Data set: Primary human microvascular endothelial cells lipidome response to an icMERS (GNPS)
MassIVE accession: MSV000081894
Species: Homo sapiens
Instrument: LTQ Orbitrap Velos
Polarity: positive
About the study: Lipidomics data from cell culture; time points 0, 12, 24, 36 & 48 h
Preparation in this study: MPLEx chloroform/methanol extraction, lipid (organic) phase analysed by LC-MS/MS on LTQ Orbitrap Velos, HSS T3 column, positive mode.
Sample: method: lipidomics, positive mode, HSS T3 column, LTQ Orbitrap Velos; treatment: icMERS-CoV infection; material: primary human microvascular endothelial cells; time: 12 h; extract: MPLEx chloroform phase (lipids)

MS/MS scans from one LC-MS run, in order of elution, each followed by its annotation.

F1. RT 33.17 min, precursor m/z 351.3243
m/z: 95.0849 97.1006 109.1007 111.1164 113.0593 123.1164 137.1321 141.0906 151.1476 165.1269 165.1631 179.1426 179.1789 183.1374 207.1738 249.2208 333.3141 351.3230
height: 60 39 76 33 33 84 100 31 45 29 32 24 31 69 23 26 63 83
The ion is C23H43O2+. (p = 0.98).
Assigned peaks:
  m/z 351.3230 precursor
  m/z 333.3141 C23H41O+ loss of H2O
  m/z 249.2208 C17H29O+ loss of C6H14O
  m/z 207.1738 C14H23O+ loss of C9H20O
  m/z 183.1374 C11H19O2+ loss of C12H24
  m/z 179.1789 C13H23+ loss of C10H20O2
  m/z 179.1426 C12H19O+ loss of C11H24O
  m/z 165.1631 C12H21+ loss of C11H22O2
  m/z 165.1269 C11H17O+ loss of C12H26O
  m/z 151.1476 C11H19+
  m/z 141.0906 C8H13O2+
  m/z 137.1321 C10H17+
  m/z 123.1164 C9H15+
  m/z 113.0593 C6H9O2+
  m/z 111.1164 C8H15+
  m/z 109.1007 C8H13+
  m/z 97.1006 C7H13+
  m/z 95.0849 C7H11+

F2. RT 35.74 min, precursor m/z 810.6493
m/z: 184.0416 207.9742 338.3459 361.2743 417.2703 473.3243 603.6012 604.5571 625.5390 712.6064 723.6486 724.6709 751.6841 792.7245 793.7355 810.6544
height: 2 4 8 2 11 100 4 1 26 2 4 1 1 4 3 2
Not annotated.

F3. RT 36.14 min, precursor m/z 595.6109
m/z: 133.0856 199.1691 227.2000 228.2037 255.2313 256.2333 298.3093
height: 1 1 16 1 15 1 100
The ion is C38H79N2O2+. (p = 0.98).
Assigned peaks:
  m/z 298.3093 C19H40NO+
  m/z 255.2313 C16H31O2+
  m/z 227.2000 C14H27O2+
